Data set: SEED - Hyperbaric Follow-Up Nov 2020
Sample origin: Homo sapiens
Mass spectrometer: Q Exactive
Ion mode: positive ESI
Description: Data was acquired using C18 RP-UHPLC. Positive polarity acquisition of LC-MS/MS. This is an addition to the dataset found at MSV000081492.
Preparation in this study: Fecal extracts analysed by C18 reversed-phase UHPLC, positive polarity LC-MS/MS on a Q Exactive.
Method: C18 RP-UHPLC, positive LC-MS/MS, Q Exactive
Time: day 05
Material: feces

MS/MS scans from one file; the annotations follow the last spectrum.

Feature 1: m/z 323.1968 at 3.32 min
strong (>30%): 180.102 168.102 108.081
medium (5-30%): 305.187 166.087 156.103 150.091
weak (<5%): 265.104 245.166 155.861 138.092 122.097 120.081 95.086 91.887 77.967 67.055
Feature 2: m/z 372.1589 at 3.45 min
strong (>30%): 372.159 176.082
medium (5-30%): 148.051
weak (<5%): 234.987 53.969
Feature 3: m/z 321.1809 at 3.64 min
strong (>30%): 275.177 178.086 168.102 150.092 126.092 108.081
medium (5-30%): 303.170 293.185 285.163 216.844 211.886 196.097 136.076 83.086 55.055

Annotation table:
1 (323.1968): Ion formula probably C17H27N2O4+.
Annotated peaks: m/z 108.081 C7H10N+ | m/z 138.092 C8H12NO+ (C9H15NO3 lost) | m/z 150.091 C9H12NO+ (C8H15NO3 lost) | m/z 156.103 C8H14NO2+ (C9H13NO2 lost) | m/z 166.087 C9H12NO2+ (C8H15NO2 lost) | m/z 168.102 C9H14NO2+ (C8H13NO2 lost) | m/z 180.102 C10H14NO2+ (C7H13NO2 lost) | m/z 305.187 C17H25N2O3+ (H2O lost)
2 (372.1589): [M+H]+ of C19H22ClN5O: Trazodone, O=c1n(CCCN2CCN(c3cccc(Cl)c3)CC2)nc2ccccn12. Likely class: Diazinanes.
Structure candidates for C19H22ClN5O [M+H]+, most likely first: Trazodone, O=c1n(CCCN2CCN(c3cccc(Cl)c3)CC2)nc2ccccn12: 0.96 | something else: 0.04
Annotated peaks: m/z 148.051 C7H6N3O+ from *Cn1nc2ccccn2c1=O | m/z 176.082 C9H10N3O+ from *CCCn1nc2ccccn2c1=O | m/z 372.159 precursor
3 (321.1809): Likely formula C17H24N2O4 ([M+H]+, ion C17H25N2O4+).
Annotated peaks: m/z 55.055 C4H7+ | m/z 83.086 C6H11+ | m/z 108.081 C7H10N+ | m/z 126.092 C7H12NO+ (C10H13NO3 lost) | m/z 136.076 C8H10NO+ (C9H15NO3 lost) | m/z 150.092 C9H12NO+ (C8H13NO3 lost) | m/z 168.102 C9H14NO2+ (C8H11NO2 lost) | m/z 178.086 C10H12NO2+ (C7H13NO2 lost) | m/z 196.097 C10H14NO3+ (C7H11NO lost) | m/z 275.177 C16H23N2O2+ (CH2O2 lost) | m/z 303.170 C17H23N2O3+ (H2O lost)
